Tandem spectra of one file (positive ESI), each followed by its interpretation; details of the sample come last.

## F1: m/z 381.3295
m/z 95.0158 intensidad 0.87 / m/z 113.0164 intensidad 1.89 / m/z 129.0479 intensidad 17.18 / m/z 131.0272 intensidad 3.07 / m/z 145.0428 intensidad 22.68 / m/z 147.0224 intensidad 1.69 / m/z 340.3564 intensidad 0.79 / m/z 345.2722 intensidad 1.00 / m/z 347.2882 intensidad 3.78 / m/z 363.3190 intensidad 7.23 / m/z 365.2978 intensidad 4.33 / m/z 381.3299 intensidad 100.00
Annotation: No annotation. Observed at 7.2 min.

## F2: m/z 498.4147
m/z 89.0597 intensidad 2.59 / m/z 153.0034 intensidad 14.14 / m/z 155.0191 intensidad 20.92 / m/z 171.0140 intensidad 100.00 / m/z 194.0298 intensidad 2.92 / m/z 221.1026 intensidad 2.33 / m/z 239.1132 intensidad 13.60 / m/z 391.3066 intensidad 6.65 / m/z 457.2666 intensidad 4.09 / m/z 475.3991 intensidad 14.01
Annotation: No annotation. Observed at 7.4 min.

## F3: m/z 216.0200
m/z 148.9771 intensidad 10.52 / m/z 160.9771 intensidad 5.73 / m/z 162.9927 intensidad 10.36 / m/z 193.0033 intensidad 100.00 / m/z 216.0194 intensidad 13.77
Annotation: Not annotated. Observed at 7.4 min.

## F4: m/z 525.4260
m/z 155.0189 intensidad 2.61 / m/z 171.0141 intensidad 9.50 / m/z 271.1290 intensidad 9.52 (C12H19N2O5+) / m/z 439.3170 intensidad 9.11 (C24H43N2O5+ loss of C6H14) / m/z 507.4161 intensidad 91.65 (C30H55N2O4+ loss of H2O) / m/z 509.3954 intensidad 13.95 (C29H53N2O5+ loss of CH4) / m/z 525.4265 intensidad 100.00 (C30H57N2O5+ (precursor))
Annotation: C30H57N2O5+ fits the precursor and fragments; [M+H]+ of C30H56N2O5. Structure not assigned. Observed at 7.8 min.

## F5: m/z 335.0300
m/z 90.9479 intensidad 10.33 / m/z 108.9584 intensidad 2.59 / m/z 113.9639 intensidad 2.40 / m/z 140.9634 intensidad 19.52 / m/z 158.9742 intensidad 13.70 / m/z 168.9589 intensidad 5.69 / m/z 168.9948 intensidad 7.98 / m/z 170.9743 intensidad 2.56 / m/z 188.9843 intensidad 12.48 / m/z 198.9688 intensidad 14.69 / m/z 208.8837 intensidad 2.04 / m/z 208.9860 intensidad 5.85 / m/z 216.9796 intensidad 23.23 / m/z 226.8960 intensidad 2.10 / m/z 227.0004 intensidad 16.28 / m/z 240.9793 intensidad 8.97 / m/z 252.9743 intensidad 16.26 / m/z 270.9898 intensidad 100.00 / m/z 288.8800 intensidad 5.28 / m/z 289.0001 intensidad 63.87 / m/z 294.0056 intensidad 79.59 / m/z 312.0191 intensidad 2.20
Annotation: No confident match or formula. Observed at 8.4 min.

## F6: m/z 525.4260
m/z 171.0142 intensidad 8.58 / m/z 271.1281 intensidad 8.14 (C12H19N2O5+) / m/z 439.3172 intensidad 9.70 (C24H43N2O5+ loss of C6H14) / m/z 507.4158 intensidad 84.67 (C30H55N2O4+ loss of H2O) / m/z 509.3958 intensidad 13.31 (C29H53N2O5+ loss of CH4) / m/z 525.4271 intensidad 100.00 (C30H57N2O5+ (precursor))
Annotation: Best formula C30H56N2O5 as [M+H]+; not identified further. Observed at 7.3 min.

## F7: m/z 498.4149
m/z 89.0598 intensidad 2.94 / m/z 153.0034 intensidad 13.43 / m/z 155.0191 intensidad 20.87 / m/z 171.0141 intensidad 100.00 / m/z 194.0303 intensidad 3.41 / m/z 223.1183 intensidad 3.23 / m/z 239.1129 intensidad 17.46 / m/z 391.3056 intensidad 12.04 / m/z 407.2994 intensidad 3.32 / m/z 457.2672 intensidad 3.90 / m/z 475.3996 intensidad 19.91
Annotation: No confident match or formula. Observed at 7.2 min.

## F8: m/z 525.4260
m/z 155.0189 intensidad 2.33 / m/z 171.0141 intensidad 9.78 / m/z 271.1290 intensidad 9.33 (C12H19N2O5+) / m/z 439.3170 intensidad 9.23 (C24H43N2O5+ loss of C6H14) / m/z 507.4161 intensidad 85.40 (C30H55N2O4+ loss of H2O) / m/z 509.3951 intensidad 13.89 (C29H53N2O5+ loss of CH4) / m/z 525.4266 intensidad 100.00 (C30H57N2O5+ (precursor))
Annotation: C30H57N2O5+ fits the precursor and fragments; [M+H]+ of C30H56N2O5. Structure not assigned. Observed at 8.0 min.

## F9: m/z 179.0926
m/z 95.0604 intensidad 25.24 (C5H7N2+ loss of C3H4N2O) / m/z 96.0558 intensidad 5.07 (C4H6N3+ loss of C4H5NO) / m/z 110.0713 intensidad 4.08 (C5H8N3+ loss of C3H3NO) / m/z 120.0559 intensidad 5.58 (C6H6N3+ loss of C2H5NO) / m/z 137.0822 intensidad 100.00 (C6H9N4+ loss of C2H2O) / m/z 138.0666 intensidad 2.78 / m/z 179.0928 intensidad 15.28 (C8H11N4O+ (precursor))
Annotation: Ion formula C8H11N4O+; adduct and structure open. Observed at 7.2 min.

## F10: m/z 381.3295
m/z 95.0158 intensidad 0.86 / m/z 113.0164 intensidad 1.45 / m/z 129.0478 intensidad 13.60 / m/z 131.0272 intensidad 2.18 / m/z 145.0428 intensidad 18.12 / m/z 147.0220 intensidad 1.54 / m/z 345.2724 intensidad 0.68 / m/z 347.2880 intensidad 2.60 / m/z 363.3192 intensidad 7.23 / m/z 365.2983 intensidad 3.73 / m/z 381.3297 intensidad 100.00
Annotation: No annotation. Observed at 8.0 min.

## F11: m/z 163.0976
m/z 79.0292 intensidad 4.17 (C4H3N2+ loss of C4H8N2) / m/z 81.0449 intensidad 43.99 (C4H5N2+ loss of C4H6N2) / m/z 82.0527 intensidad 54.93 / m/z 95.0605 intensidad 11.19 (C5H7N2+ loss of C3H4N2) / m/z 97.0763 intensidad 4.22 (C5H9N2+ loss of C3H2N2) / m/z 98.0713 intensidad 7.96 (C4H8N3+ loss of C4H3N) / m/z 120.0559 intensidad 2.55 / m/z 121.0759 intensidad 3.03 / m/z 122.0713 intensidad 100.00 (C6H8N3+ loss of C2H3N) / m/z 123.0790 intensidad 46.63 (C6H9N3+•) / m/z 136.0869 intensidad 23.69 (C7H10N3+ loss of HCN) / m/z 139.9871 intensidad 3.53 / m/z 140.0818 intensidad 35.62 / m/z 163.0979 intensidad 67.58 (C8H11N4+ (precursor))
Annotation: Ion formula C8H11N4+; adduct and structure open. Observed at 7.3 min.

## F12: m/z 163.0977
m/z 81.0447 intensidad 47.36 (C4H5N2+ loss of C4H6N2) / m/z 82.0527 intensidad 68.12 / m/z 97.0762 intensidad 8.17 (C5H9N2+ loss of C3H2N2) / m/z 98.0715 intensidad 7.41 (C4H8N3+ loss of C4H3N) / m/z 99.0550 intensidad 4.26 / m/z 120.0552 intensidad 4.38 (C6H6N3+ loss of C2H5N) / m/z 121.0763 intensidad 4.35 (C7H9N2+ loss of CH2N2) / m/z 122.0714 intensidad 100.00 (C6H8N3+ loss of C2H3N) / m/z 123.0790 intensidad 72.17 (C6H9N3+•) / m/z 130.8413 intensidad 4.19 / m/z 136.0868 intensidad 37.92 (C7H10N3+ loss of HCN) / m/z 139.9877 intensidad 17.32 / m/z 140.0817 intensidad 37.87 / m/z 163.0979 intensidad 99.27 (C8H11N4+ (precursor))
Annotation: Ion formula C8H11N4+; adduct and structure open. Observed at 7.5 min.

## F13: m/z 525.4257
m/z 155.0191 intensidad 2.74 / m/z 171.0141 intensidad 11.41 / m/z 271.1290 intensidad 10.10 (C12H19N2O5+) / m/z 439.3164 intensidad 9.82 (C24H43N2O5+ loss of C6H14) / m/z 507.4159 intensidad 92.53 (C30H55N2O4+ loss of H2O) / m/z 509.3951 intensidad 13.11 (C29H53N2O5+ loss of CH4) / m/z 525.4264 intensidad 100.00 (C30H57N2O5+ (precursor))
Annotation: C30H57N2O5+ fits the precursor and fragments; [M+H]+ of C30H56N2O5. Structure not assigned. Observed at 7.9 min.

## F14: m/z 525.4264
m/z 171.0141 intensidad 7.81 / m/z 271.1285 intensidad 8.67 (C12H19N2O5+) / m/z 439.3170 intensidad 7.53 (C24H43N2O5+ loss of C6H14) / m/z 507.4159 intensidad 76.22 (C30H55N2O4+ loss of H2O) / m/z 509.3952 intensidad 13.35 (C29H53N2O5+ loss of CH4) / m/z 525.4265 intensidad 100.00 (C30H57N2O5+ (precursor))
Annotation: Formula C30H56N2O5 ([M+H]+), rings plus double bonds: 4. No structure assigned. Observed at 7.7 min.

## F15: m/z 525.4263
m/z 155.0194 intensidad 2.05 / m/z 171.0140 intensidad 8.18 / m/z 271.1289 intensidad 7.44 (C12H19N2O5+) / m/z 439.3175 intensidad 7.03 (C24H43N2O5+ loss of C6H14) / m/z 507.4158 intensidad 74.71 (C30H55N2O4+ loss of H2O) / m/z 509.3953 intensidad 10.90 (C29H53N2O5+ loss of CH4) / m/z 525.4265 intensidad 100.00 (C30H57N2O5+ (precursor))
Annotation: Ion C30H57N2O5+; neutral C30H56N2O5, RDBE 4; structure open. Observed at 7.7 min.

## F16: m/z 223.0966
m/z 93.0700 intensidad 2.60 / m/z 105.0700 intensidad 2.72 / m/z 107.0855 intensidad 2.04 / m/z 109.0649 intensidad 2.42 / m/z 121.0650 intensidad 2.31 / m/z 121.1012 intensidad 4.62 (C9H13+) / m/z 131.0857 intensidad 11.10 (C10H11+ loss of C2H4O4) / m/z 133.1013 intensidad 7.06 (C10H13+ loss of C2H2O4) / m/z 135.0806 intensidad 2.16 / m/z 149.0601 intensidad 2.22 / m/z 149.0963 intensidad 18.75 (C10H13O+ loss of C2H2O3) / m/z 158.9723 intensidad 2.33 / m/z 159.0807 intensidad 11.49 (C11H11O+ loss of CH2O2 + H2O) / m/z 161.0963 intensidad 3.02 / m/z 163.0756 intensidad 2.72 / m/z 177.0912 intensidad 100.00 (C11H13O2+ loss of CH2O2) / m/z 195.1018 intensidad 4.37 (C11H15O3+ loss of CO) / m/z 199.9967 intensidad 2.40 / m/z 205.0861 intensidad 15.47 (C12H13O3+ loss of H2O) / m/z 223.0968 intensidad 16.44 (C12H15O4+ (precursor))
Annotation: Ion formula C12H15O4+; adduct and structure open. Observed at 8.4 min.

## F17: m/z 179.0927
m/z 95.0603 intensidad 23.41 (C5H7N2+ loss of C3H4N2O) / m/z 96.0557 intensidad 5.35 (C4H6N3+ loss of C4H5NO) / m/z 110.0713 intensidad 4.33 (C5H8N3+ loss of C3H3NO) / m/z 120.0558 intensidad 6.07 (C6H6N3+ loss of C2H5NO) / m/z 137.0822 intensidad 100.00 (C6H9N4+ loss of C2H2O) / m/z 179.0927 intensidad 12.00 (C8H11N4O+ (precursor))
Annotation: Ion formula C8H11N4O+; adduct and structure open. Observed at 7.3 min.

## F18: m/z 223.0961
m/z 93.0700 intensidad 2.06 / m/z 105.0699 intensidad 2.76 / m/z 109.0648 intensidad 2.23 / m/z 112.9666 intensidad 4.13 / m/z 121.0649 intensidad 2.15 / m/z 121.1011 intensidad 4.33 (C9H13+) / m/z 131.0855 intensidad 10.48 (C10H11+ loss of C2H4O4) / m/z 133.1012 intensidad 7.25 (C10H13+ loss of C2H2O4) / m/z 140.9613 intensidad 3.12 / m/z 149.0600 intensidad 2.31 / m/z 149.0962 intensidad 18.93 (C10H13O+ loss of C2H2O3) / m/z 158.9724 intensidad 4.90 / m/z 159.0806 intensidad 10.03 (C11H11O+ loss of CH2O2 + H2O) / m/z 161.0961 intensidad 3.23 / m/z 163.0755 intensidad 2.02 / m/z 176.9825 intensidad 2.53 / m/z 177.0910 intensidad 100.00 (C11H13O2+ loss of CH2O2) / m/z 187.0755 intensidad 2.20 / m/z 195.1013 intensidad 3.99 / m/z 199.9967 intensidad 2.87 / m/z 205.0860 intensidad 16.52 (C12H13O3+ loss of H2O) / m/z 223.0965 intensidad 17.55 (C12H15O4+ (precursor))
Annotation: Likely formula C12H14O4 ([M+H]+, ion C12H15O4+). Observed at 8.3 min.

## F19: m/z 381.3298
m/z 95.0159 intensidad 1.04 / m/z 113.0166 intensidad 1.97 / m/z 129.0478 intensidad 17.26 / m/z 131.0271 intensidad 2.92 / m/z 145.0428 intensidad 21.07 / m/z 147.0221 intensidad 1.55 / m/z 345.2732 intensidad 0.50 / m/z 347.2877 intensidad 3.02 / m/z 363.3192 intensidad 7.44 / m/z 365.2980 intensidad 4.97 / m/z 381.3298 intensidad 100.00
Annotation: Not annotated. Observed at 7.4 min.

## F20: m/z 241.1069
m/z 81.0699 intensidad 7.30 (C6H9+) / m/z 109.0647 intensidad 7.86 (C7H9O+) / m/z 113.9638 intensidad 21.74 / m/z 121.1014 intensidad 20.96 (C9H13+) / m/z 123.0809 intensidad 6.86 (C8H11O+) / m/z 123.1168 intensidad 59.18 (C9H15+) / m/z 131.9744 intensidad 10.82 / m/z 137.0597 intensidad 7.51 (C8H9O2+) / m/z 139.1119 intensidad 6.66 (C9H15O+) / m/z 141.9586 intensidad 9.09 / m/z 149.0963 intensidad 94.78 (C10H13O+ loss of C2H4O4) / m/z 151.1118 intensidad 23.28 (C10H15O+ loss of C2H2O4) / m/z 159.9694 intensidad 11.13 / m/z 167.1069 intensidad 16.71 (C10H15O2+ loss of C2H2O3) / m/z 176.9591 intensidad 13.16 / m/z 177.0911 intensidad 61.28 (C11H13O2+ loss of CH2O2 + H2O) / m/z 195.1017 intensidad 100.00 (C11H15O3+ loss of CH2O2) / m/z 197.8910 intensidad 5.40 / m/z 205.0856 intensidad 8.01 (C12H13O3+ loss of 2 H2O) / m/z 215.9016 intensidad 5.63 / m/z 223.0966 intensidad 47.22 (C12H15O4+ loss of H2O) / m/z 241.1068 intensidad 20.30 (C12H17O5+ (precursor))
Annotation: Likely formula C12H16O5 ([M+H]+, ion C12H17O5+). Observed at 8.4 min.

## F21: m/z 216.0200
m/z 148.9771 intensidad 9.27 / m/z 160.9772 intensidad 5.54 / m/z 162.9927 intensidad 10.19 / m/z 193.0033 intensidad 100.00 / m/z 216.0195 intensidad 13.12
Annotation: Unknown. Observed at 7.9 min.

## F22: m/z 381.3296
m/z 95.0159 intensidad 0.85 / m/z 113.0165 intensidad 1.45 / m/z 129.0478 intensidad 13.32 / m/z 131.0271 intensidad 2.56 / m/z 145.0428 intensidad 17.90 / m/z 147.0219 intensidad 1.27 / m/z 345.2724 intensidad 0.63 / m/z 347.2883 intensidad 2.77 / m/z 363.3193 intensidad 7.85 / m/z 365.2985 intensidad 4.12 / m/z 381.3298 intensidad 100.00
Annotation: No annotation. Observed at 7.9 min.

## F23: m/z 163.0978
m/z 79.0292 intensidad 3.05 / m/z 81.0448 intensidad 44.53 (C4H5N2+ loss of C4H6N2) / m/z 82.0527 intensidad 59.57 / m/z 83.0609 intensidad 2.32 / m/z 95.0605 intensidad 13.48 (C5H7N2+ loss of C3H4N2) / m/z 97.0762 intensidad 3.61 / m/z 98.0714 intensidad 4.17 (C4H8N3+ loss of C4H3N) / m/z 122.0713 intensidad 100.00 (C6H8N3+ loss of C2H3N) / m/z 123.0792 intensidad 51.22 (C6H9N3+•) / m/z 136.0869 intensidad 33.47 (C7H10N3+ loss of HCN) / m/z 140.0821 intensidad 30.32 / m/z 163.0980 intensidad 77.15 (C8H11N4+ (precursor))
Annotation: Ion formula C8H11N4+; adduct and structure open. Observed at 7.2 min.

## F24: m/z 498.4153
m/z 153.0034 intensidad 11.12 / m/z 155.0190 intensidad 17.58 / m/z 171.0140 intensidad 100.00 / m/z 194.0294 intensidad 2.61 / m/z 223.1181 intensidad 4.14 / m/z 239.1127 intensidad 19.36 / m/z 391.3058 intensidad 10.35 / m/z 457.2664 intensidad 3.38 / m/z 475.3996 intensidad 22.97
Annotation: No confident match or formula. Observed at 7.6 min.

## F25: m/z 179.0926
m/z 95.0604 intensidad 22.09 (C5H7N2+ loss of C3H4N2O) / m/z 96.0557 intensidad 3.94 / m/z 110.0712 intensidad 2.79 / m/z 120.0556 intensidad 7.09 (C6H6N3+ loss of C2H5NO) / m/z 137.0822 intensidad 100.00 (C6H9N4+ loss of C2H2O) / m/z 138.0660 intensidad 4.08 (C6H8N3O+ loss of C2H3N) / m/z 179.0928 intensidad 19.68 (C8H11N4O+ (precursor))
Annotation: Likely formula C8H10N4O ([M+H]+, ion C8H11N4O+). Observed at 7.1 min.

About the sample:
MS platform: Q Exactive
Run type: blank
Method: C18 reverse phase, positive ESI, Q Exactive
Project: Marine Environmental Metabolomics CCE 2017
